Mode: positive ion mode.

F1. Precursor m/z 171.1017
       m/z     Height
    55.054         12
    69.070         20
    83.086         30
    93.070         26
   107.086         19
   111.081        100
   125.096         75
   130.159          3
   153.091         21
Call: The ion is C9H15O3+. Retention 233 s.
Peaks:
- 55.054 C4H7+ (loss of C5H8O3)
- 69.070 C5H9+ (loss of C4H6O3)
- 83.086 C6H11+ (loss of C3H4O3)
- 93.070 C7H9+ (loss of C2H6O3)
- 107.086 C8H11+ (loss of CH2O2 + H2O)
- 111.081 C7H11O+ (loss of C2H4O2)
- 125.096 C8H13O+ (loss of CH2O2)
- 153.091 C9H13O2+ (loss of H2O)

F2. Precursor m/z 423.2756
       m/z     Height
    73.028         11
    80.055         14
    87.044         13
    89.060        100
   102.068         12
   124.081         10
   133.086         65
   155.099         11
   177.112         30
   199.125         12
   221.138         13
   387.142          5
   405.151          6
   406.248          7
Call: No annotation. Retention 236 s.

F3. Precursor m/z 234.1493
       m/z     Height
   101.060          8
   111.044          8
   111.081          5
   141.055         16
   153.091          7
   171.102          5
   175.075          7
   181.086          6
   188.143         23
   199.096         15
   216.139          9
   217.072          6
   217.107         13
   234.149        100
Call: The ion is C14H20NO2+. Retention 172 s.
Peaks:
- 101.060 C5H9O2+ (loss of C9H11N)
- 111.044 C6H7O2+ (loss of C8H13N)
- 111.081 C7H11O+ (loss of C7H9NO)
- 153.091 C9H13O2+ (loss of C5H7N)
- 175.075 C11H11O2+ (loss of C3H9N)
- 188.143 C13H18N+ (loss of CH2O2)
- 216.139 C14H18NO+ (loss of H2O)
- 234.149 precursor

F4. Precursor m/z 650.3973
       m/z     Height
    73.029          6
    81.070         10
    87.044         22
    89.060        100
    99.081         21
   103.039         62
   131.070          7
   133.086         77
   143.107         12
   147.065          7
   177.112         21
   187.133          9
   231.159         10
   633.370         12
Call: Likely formula C28H56O15 ([M+NH4]+, ion C28H60NO15+). Retention 251 s.
Peaks:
- 73.029 C3H5O2+
- 81.070 C6H9+
- 87.044 C4H7O2+
- 89.060 C4H9O2+
- 99.081 C6H11O+
- 103.039 C4H7O3+
- 131.070 C6H11O3+
- 133.086 C6H13O3+
- 143.107 C8H15O2+
- 147.065 C6H11O4+
- 177.112 C8H17O4+
- 187.133 C10H19O3+
- 231.159 C12H23O4+
- 633.370 C28H57O15+ (loss of NH3)

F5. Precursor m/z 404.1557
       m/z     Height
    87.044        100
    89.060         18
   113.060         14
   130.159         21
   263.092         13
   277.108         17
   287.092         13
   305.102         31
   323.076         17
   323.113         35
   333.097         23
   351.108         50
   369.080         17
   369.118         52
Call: The ion is C17H26NO10+. Retention 183 s.
Peaks:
- 87.044 C4H7O2+
- 89.060 C4H9O2+
- 113.060 C6H9O2+
- 263.092 C14H15O5+ (loss of C3H11NO5)
- 277.108 C15H17O5+ (loss of C2H9NO5)
- 287.092 C16H15O5+ (loss of CH11NO5)
- 305.102 C16H17O6+ (loss of CH9NO4)
- 323.076 C15H15O8+ (loss of C2H11NO2)
- 323.113 C16H19O7+ (loss of CH7NO3)
- 333.097 C17H17O7+ (loss of H9NO3)
- 351.108 C17H19O8+ (loss of 2 H2O + NH3)
- 369.118 C17H21O9+ (loss of H2O + NH3)

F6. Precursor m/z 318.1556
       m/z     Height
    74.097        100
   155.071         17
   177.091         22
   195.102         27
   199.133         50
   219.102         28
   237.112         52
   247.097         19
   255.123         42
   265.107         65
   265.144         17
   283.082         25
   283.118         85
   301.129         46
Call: The ion is C14H24NO7+. Retention 206 s.
Peaks:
- 155.071 C8H11O3+ (loss of C6H13NO4)
- 177.091 C11H13O2+ (loss of C3H11NO5)
- 195.102 C11H15O3+ (loss of C3H9NO4)
- 199.133 C11H19O3+ (loss of C3H5NO4)
- 219.102 C13H15O3+ (loss of CH9NO4)
- 237.112 C13H17O4+ (loss of CH7NO3)
- 247.097 C14H15O4+ (loss of H9NO3)
- 255.123 C13H19O5+ (loss of CH5NO2)
- 265.107 C14H17O5+ (loss of 2 H2O + NH3)
- 283.118 C14H19O6+ (loss of H2O + NH3)
- 301.129 C14H21O7+ (loss of NH3)

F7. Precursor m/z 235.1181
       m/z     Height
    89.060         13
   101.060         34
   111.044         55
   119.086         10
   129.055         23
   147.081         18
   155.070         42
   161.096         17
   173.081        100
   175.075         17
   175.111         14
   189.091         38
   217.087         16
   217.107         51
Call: Likely formula C10H18O6 ([M+H]+, ion C10H19O6+). Retention 194 s.
Ranked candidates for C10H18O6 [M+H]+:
- 10% 6-[2-(2-hydroxyethoxy)ethoxy]-6-oxohexanoic acid, O=C(O)CCCCC(=O)OCCOCCO
- 7% bis(2-hydroxyethyl) hexanedioate, O=C(CCCCC(=O)OCCO)OCCO
- 83% other
Peaks:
- 89.060 C4H9O2+ (loss of C6H10O4)
- 101.060 C5H9O2+ (loss of C5H10O4)
- 111.044 C6H7O2+ (loss of C4H12O4)
- 119.086 C9H11+ (loss of CH8O6)
- 129.055 C6H9O3+ (loss of C4H10O3)
- 155.070 C8H11O3+ (loss of C2H8O3)
- 173.081 C8H13O4+ (loss of C2H6O2)
- 217.107 C10H17O5+ (loss of H2O)

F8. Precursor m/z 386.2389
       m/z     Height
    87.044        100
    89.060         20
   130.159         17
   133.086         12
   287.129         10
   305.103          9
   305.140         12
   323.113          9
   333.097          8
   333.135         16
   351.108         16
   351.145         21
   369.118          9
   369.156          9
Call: Likely formula C16H32O9 ([M+NH4]+, ion C16H36NO9+). Retention 217 s.
Peaks:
- 87.044 C4H7O2+
- 89.060 C4H9O2+
- 133.086 C6H13O3+

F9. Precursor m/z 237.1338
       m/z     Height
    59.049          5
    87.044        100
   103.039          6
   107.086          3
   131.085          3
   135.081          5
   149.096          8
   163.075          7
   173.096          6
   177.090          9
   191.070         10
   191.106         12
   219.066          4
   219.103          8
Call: Likely formula C10H20O6 ([M+H]+, ion C10H21O6+). Retention 190 s.
Peaks:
- 59.049 C3H7O+ (loss of C7H14O5)
- 87.044 C4H7O2+ (loss of C6H14O4)
- 103.039 C4H7O3+ (loss of C6H14O3)
- 135.081 C9H11O+ (loss of CH10O5)

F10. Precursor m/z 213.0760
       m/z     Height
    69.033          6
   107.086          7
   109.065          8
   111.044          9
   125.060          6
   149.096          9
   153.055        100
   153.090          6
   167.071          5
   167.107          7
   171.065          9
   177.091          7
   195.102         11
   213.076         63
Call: Likely formula C10H12O5 ([M+H]+, ion C10H13O5+). Retention 201 s.
Peaks:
- 69.033 C4H5O+ (loss of C6H8O4)
- 107.086 C8H11+ (loss of C2H2O5)
- 109.065 C7H9O+ (loss of C3H4O4)
- 111.044 C6H7O2+ (loss of C4H6O3)
- 125.060 C7H9O2+ (loss of C3H4O3)
- 153.055 C8H9O3+ (loss of C2H4O2)
- 167.071 C9H11O3+ (loss of CH2O2)
- 171.065 C8H11O4+ (loss of C2H2O)
- 213.076 precursor

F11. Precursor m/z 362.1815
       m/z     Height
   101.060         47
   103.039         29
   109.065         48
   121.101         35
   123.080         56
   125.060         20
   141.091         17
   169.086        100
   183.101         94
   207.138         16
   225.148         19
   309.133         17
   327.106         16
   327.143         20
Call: Ion formula probably C16H28NO8+. Retention 212 s.
Peaks:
- 101.060 C5H9O2+
- 103.039 C4H7O3+
- 109.065 C7H9O+
- 121.101 C9H13+
- 123.080 C8H11O+
- 125.060 C7H9O2+
- 141.091 C8H13O2+
- 169.086 C9H13O3+ (loss of C7H15NO5)
- 183.101 C10H15O3+ (loss of C6H13NO5)
- 207.138 C13H19O2+ (loss of C3H9NO6)
- 225.148 C13H21O3+ (loss of C3H7NO5)
- 309.133 C16H21O6+ (loss of 2 H2O + NH3)
- 327.143 C16H23O7+ (loss of H2O + NH3)

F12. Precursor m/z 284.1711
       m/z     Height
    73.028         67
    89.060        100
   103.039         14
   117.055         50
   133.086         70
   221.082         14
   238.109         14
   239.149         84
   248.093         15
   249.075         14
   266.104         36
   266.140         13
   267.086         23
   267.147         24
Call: Likely formula C11H22O7 ([M+NH4]+, ion C11H26NO7+). Retention 189 s.
Peaks:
- 73.028 C3H5O2+
- 89.060 C4H9O2+ (loss of C7H17NO5)
- 103.039 C4H7O3+ (loss of C7H19NO4)
- 117.055 C5H9O3+ (loss of C6H17NO4)
- 133.086 C6H13O3+ (loss of C5H13NO4)
- 239.149 C10H23O6+ (loss of CH3NO)

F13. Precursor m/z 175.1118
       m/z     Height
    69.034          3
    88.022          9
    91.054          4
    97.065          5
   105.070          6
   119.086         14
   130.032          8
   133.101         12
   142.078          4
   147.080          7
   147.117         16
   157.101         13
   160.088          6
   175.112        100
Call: The ion is C12H15O+. Retention 250 s.
Peaks:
- 69.034 C4H5O+ (loss of C8H10)
- 91.054 C7H7+ (loss of C5H8O)
- 97.065 C6H9O+ (loss of C6H6)
- 105.070 C8H9+ (loss of C4H6O)
- 119.086 C9H11+ (loss of C3H4O)
- 133.101 C10H13+ (loss of C2H2O)
- 142.078 C11H10+•
- 147.080 C10H11O+ (loss of C2H4)
- 147.117 C11H15+ (loss of CO)
- 157.101 C12H13+ (loss of H2O)
- 160.088 C11H12O+•
- 175.112 precursor

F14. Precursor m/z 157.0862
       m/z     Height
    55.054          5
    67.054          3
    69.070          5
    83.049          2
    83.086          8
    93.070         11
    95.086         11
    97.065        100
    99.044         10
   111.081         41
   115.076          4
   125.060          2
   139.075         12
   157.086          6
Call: Level 3: related to the [M+H-H2O]+ ion of Monomethyl glutaric acid, COC(=O)CCCC(=O)O, with +C2H4 (+28.0313 Da). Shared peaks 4, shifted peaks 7. That gives C8H13O3+. The scaffold is a hypothesis. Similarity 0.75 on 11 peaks. Retention 203 s.
Peaks:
- 55.054 C4H7+ (loss of C4H6O3)
- 67.054 C5H7+ (loss of C3H6O3)
- 83.049 C5H7O+ (loss of C3H6O2)
- 83.086 C6H11+ (loss of C2H2O3)
- 93.070 C7H9+ (loss of CH2O2 + H2O)
- 95.086 C7H11+ (loss of CH2O3)
- 97.065 C6H9O+ (loss of C2H4O2)
- 99.044 C5H7O2+ (loss of C3H6O)
- 111.081 C7H11O+ (loss of CH2O2)
- 139.075 C8H11O2+ (loss of H2O)
- 157.086 precursor

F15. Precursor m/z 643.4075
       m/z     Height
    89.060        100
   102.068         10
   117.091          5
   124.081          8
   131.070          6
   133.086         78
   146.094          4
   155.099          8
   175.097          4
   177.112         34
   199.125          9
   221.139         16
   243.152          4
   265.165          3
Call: No annotation. Retention 256 s.

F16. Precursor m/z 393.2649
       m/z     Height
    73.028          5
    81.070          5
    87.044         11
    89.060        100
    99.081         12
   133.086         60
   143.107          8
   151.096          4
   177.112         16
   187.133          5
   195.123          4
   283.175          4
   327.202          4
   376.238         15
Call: Not annotated. Retention 256 s.

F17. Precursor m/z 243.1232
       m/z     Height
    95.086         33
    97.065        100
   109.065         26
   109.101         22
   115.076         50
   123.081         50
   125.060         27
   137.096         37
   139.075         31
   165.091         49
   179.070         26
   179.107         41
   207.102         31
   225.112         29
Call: The ion is C12H19O5+. Retention 213 s.
Peaks:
- 95.086 C7H11+ (loss of C5H8O5)
- 97.065 C6H9O+ (loss of C6H10O4)
- 109.065 C7H9O+ (loss of C5H10O4)
- 109.101 C8H13+ (loss of C4H6O5)
- 115.076 C6H11O2+ (loss of C6H8O3)
- 123.081 C8H11O+ (loss of C4H8O4)
- 125.060 C7H9O2+ (loss of C5H10O3)
- 137.096 C9H13O+ (loss of C3H6O4)
- 139.075 C8H11O2+ (loss of C4H8O3)
- 165.091 C10H13O2+ (loss of C2H6O3)
- 179.070 C10H11O3+ (loss of C2H8O2)
- 179.107 C11H15O2+ (loss of CH2O2 + H2O)
- 207.102 C12H15O3+ (loss of 2 H2O)
- 225.112 C12H17O4+ (loss of H2O)

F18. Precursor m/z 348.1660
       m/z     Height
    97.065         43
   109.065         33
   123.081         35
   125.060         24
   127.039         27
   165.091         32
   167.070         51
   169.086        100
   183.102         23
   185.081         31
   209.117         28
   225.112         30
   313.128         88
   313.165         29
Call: Likely formula C15H22O8 ([M+NH4]+, ion C15H26NO8+). Retention 228 s.
Peaks:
- 97.065 C6H9O+
- 109.065 C7H9O+
- 123.081 C8H11O+
- 125.060 C7H9O2+
- 127.039 C6H7O3+
- 165.091 C10H13O2+ (loss of C5H13NO6)
- 167.070 C9H11O3+ (loss of C6H15NO5)
- 169.086 C9H13O3+ (loss of C6H13NO5)
- 183.102 C10H15O3+ (loss of C5H11NO5)
- 185.081 C9H13O4+ (loss of C6H13NO4)
- 209.117 C12H17O3+ (loss of C3H9NO5)
- 225.112 C12H17O4+ (loss of C3H9NO4)
- 313.128 C15H21O7+ (loss of H2O + NH3)

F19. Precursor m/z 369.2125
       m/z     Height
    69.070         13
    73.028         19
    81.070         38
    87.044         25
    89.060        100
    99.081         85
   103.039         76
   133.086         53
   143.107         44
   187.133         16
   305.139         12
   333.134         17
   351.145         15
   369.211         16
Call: Likely formula C16H32O9 ([M+H]+, ion C16H33O9+). Retention 223 s.
Peaks:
- 69.070 C5H9+
- 73.028 C3H5O2+
- 81.070 C6H9+
- 87.044 C4H7O2+
- 89.060 C4H9O2+
- 99.081 C6H11O+
- 103.039 C4H7O3+
- 133.086 C6H13O3+
- 143.107 C8H15O2+
- 187.133 C10H19O3+ (loss of C6H14O6)
- 369.211 precursor

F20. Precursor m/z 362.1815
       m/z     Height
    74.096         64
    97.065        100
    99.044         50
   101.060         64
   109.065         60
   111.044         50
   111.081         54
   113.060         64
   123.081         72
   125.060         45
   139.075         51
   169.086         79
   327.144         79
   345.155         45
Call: The ion is C16H28NO8+. Retention 243 s.
Peaks:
- 97.065 C6H9O+
- 99.044 C5H7O2+
- 101.060 C5H9O2+
- 109.065 C7H9O+
- 111.044 C6H7O2+
- 111.081 C7H11O+
- 113.060 C6H9O2+
- 123.081 C8H11O+
- 125.060 C7H9O2+
- 139.075 C8H11O2+
- 169.086 C9H13O3+ (loss of C7H15NO5)
- 327.144 C16H23O7+ (loss of H2O + NH3)
- 345.155 C16H25O8+ (loss of NH3)

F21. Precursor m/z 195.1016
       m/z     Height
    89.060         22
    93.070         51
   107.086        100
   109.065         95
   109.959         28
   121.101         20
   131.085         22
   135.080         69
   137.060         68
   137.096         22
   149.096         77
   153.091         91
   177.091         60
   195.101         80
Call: The ion is C11H15O3+. Retention 220 s.
Peaks:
- 93.070 C7H9+ (loss of C4H6O3)
- 107.086 C8H11+ (loss of C3H4O3)
- 109.065 C7H9O+ (loss of C4H6O2)
- 121.101 C9H13+ (loss of C2H2O3)
- 131.085 C10H11+ (loss of CH2O2 + H2O)
- 135.080 C9H11O+ (loss of C2H4O2)
- 137.060 C8H9O2+ (loss of C3H6O)
- 137.096 C9H13O+ (loss of C2H2O2)
- 149.096 C10H13O+ (loss of CH2O2)
- 153.091 C9H13O2+ (loss of C2H2O)
- 177.091 C11H13O2+ (loss of H2O)
- 195.101 precursor

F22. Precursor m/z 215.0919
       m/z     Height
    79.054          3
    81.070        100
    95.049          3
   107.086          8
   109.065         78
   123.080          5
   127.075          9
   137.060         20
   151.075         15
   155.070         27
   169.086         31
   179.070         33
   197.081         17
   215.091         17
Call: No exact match. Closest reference: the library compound, CC=CC(CC(=O)O)CC(=O)O ([M+H]+ 173.0808), shifted by +42.0106 (+C2H2O). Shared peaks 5, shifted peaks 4. Formula C10H14O5, [M+H]+. The formula is firmer than the structure. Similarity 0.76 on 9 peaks. Retention 188 s.
Peaks:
- 79.054 C6H7+ (loss of C4H8O5)
- 81.070 C6H9+ (loss of C4H6O5)
- 95.049 C6H7O+ (loss of C4H8O4)
- 109.065 C7H9O+ (loss of C3H6O4)
- 123.080 C8H11O+ (loss of C2H4O4)
- 127.075 C7H11O2+ (loss of C3H4O3)
- 137.060 C8H9O2+ (loss of C2H6O3)
- 151.075 C9H11O2+ (loss of CH2O2 + H2O)
- 155.070 C8H11O3+ (loss of C2H4O2)
- 169.086 C9H13O3+ (loss of CH2O2)
- 179.070 C10H11O3+ (loss of 2 H2O)
- 197.081 C10H13O4+ (loss of H2O)
- 215.091 precursor

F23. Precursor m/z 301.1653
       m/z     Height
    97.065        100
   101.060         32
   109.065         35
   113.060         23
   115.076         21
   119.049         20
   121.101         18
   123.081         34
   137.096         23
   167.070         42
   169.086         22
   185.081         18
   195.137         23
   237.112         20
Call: The ion is C15H25O6+. Retention 229 s.
Peaks:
- 97.065 C6H9O+
- 101.060 C5H9O2+
- 109.065 C7H9O+ (loss of C8H16O5)
- 113.060 C6H9O2+ (loss of C9H16O4)
- 115.076 C6H11O2+ (loss of C9H14O4)
- 119.049 C8H7O+ (loss of C7H18O5)
- 121.101 C9H13+ (loss of C6H12O6)
- 123.081 C8H11O+ (loss of C7H14O5)
- 137.096 C9H13O+ (loss of C6H12O5)
- 167.070 C9H11O3+ (loss of C6H14O3)
- 169.086 C9H13O3+ (loss of C6H12O3)
- 185.081 C9H13O4+ (loss of C6H12O2)
- 195.137 C12H19O2+ (loss of C3H6O4)
- 237.112 C13H17O4+ (loss of C2H8O2)

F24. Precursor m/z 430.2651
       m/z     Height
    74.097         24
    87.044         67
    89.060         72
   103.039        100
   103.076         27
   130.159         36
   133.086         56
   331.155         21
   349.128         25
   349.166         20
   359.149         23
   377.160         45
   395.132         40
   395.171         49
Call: The ion is C18H40NO10+. Retention 239 s.
Peaks:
- 87.044 C4H7O2+
- 89.060 C4H9O2+
- 103.039 C4H7O3+
- 103.076 C5H11O2+
- 133.086 C6H13O3+

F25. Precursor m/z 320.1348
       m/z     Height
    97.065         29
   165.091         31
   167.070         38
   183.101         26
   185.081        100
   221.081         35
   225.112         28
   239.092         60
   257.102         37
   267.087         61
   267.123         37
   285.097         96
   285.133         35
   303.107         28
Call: Likely formula C13H18O8 ([M+NH4]+, ion C13H22NO8+). Retention 170 s.
Peaks:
- 97.065 C6H9O+
- 165.091 C10H13O2+ (loss of C3H9NO6)
- 167.070 C9H11O3+ (loss of C4H11NO5)
- 183.101 C10H15O3+ (loss of C3H7NO5)
- 185.081 C9H13O4+ (loss of C4H9NO4)
- 221.081 C12H13O4+ (loss of CH9NO4)
- 225.112 C12H17O4+ (loss of CH5NO4)
- 239.092 C12H15O5+ (loss of CH7NO3)
- 257.102 C12H17O6+ (loss of CH5NO2)
- 267.087 C13H15O6+ (loss of 2 H2O + NH3)
- 285.097 C13H17O7+ (loss of H2O + NH3)
- 303.107 C13H19O8+ (loss of NH3)

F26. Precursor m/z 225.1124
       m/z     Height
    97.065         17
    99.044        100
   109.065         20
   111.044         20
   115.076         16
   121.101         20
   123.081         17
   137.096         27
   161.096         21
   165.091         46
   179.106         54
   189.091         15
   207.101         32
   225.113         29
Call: The ion is C12H17O4+. Retention 217 s.
Peaks:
- 97.065 C6H9O+ (loss of C6H8O3)
- 99.044 C5H7O2+ (loss of C7H10O2)
- 109.065 C7H9O+ (loss of C5H8O3)
- 111.044 C6H7O2+ (loss of C6H10O2)
- 115.076 C6H11O2+ (loss of C6H6O2)
- 121.101 C9H13+ (loss of C3H4O4)
- 123.081 C8H11O+ (loss of C4H6O3)
- 137.096 C9H13O+ (loss of C3H4O3)
- 161.096 C11H13O+ (loss of CH2O2 + H2O)
- 165.091 C10H13O2+ (loss of C2H4O2)
- 179.106 C11H15O2+ (loss of CH2O2)
- 189.091 C12H13O2+ (loss of 2 H2O)
- 207.101 C12H15O3+ (loss of H2O)
- 225.113 precursor

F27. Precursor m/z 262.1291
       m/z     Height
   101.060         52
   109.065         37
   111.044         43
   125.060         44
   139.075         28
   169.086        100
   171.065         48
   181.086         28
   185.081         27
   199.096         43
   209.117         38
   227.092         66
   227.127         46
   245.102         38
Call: The ion is C11H20NO6+. Retention 205 s.
Peaks:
- 101.060 C5H9O2+ (loss of C6H11NO4)
- 109.065 C7H9O+ (loss of C4H11NO5)
- 111.044 C6H7O2+ (loss of C5H13NO4)
- 125.060 C7H9O2+ (loss of C4H11NO4)
- 139.075 C8H11O2+ (loss of C3H9NO4)
- 169.086 C9H13O3+ (loss of C2H7NO3)
- 171.065 C8H11O4+ (loss of C3H9NO2)
- 181.086 C10H13O3+ (loss of CH7NO3)
- 185.081 C9H13O4+ (loss of C2H7NO2)
- 199.096 C10H15O4+ (loss of CH5NO2)
- 227.092 C11H15O5+ (loss of H2O + NH3)
- 245.102 C11H17O6+ (loss of NH3)

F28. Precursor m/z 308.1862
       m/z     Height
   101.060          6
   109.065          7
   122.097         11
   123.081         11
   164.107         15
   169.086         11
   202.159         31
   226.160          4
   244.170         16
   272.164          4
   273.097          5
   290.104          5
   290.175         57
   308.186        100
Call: Likely formula C17H25NO4 ([M+H]+, ion C17H26NO4+). Retention 171 s.
Peaks:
- 101.060 C5H9O2+
- 109.065 C7H9O+ (loss of C10H17NO3)
- 122.097 C8H12N+ (loss of C9H14O4)
- 123.081 C8H11O+ (loss of C9H15NO3)
- 164.107 C10H14NO+ (loss of C7H12O3)
- 169.086 C9H13O3+ (loss of C8H13NO)
- 202.159 C14H20N+ (loss of C3H6O4)
- 226.160 C16H20N+ (loss of CH6O4)
- 244.170 C16H22NO+ (loss of CH2O2 + H2O)
- 272.164 C17H22NO2+ (loss of 2 H2O)
- 290.175 C17H24NO3+ (loss of H2O)
- 308.186 precursor

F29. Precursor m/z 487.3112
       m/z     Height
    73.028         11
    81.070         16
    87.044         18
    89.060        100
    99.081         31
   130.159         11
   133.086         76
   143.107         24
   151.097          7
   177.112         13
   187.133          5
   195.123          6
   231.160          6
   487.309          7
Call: The ion is C22H47O11+. Retention 237 s.
Peaks:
- 73.028 C3H5O2+
- 81.070 C6H9+
- 87.044 C4H7O2+
- 89.060 C4H9O2+
- 99.081 C6H11O+
- 133.086 C6H13O3+
- 143.107 C8H15O2+
- 151.097 C6H15O4+
- 177.112 C8H17O4+
- 187.133 C10H19O3+
- 195.123 C8H19O5+
- 231.160 C12H23O4+
- 487.309 precursor

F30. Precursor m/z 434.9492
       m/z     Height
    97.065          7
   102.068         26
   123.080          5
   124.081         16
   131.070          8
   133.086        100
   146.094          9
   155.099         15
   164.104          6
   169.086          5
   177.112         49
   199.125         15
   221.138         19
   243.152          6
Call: Not annotated. Retention 256 s.

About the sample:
Study organism: Cyanobacteria
MS platform: Q Exactive
Study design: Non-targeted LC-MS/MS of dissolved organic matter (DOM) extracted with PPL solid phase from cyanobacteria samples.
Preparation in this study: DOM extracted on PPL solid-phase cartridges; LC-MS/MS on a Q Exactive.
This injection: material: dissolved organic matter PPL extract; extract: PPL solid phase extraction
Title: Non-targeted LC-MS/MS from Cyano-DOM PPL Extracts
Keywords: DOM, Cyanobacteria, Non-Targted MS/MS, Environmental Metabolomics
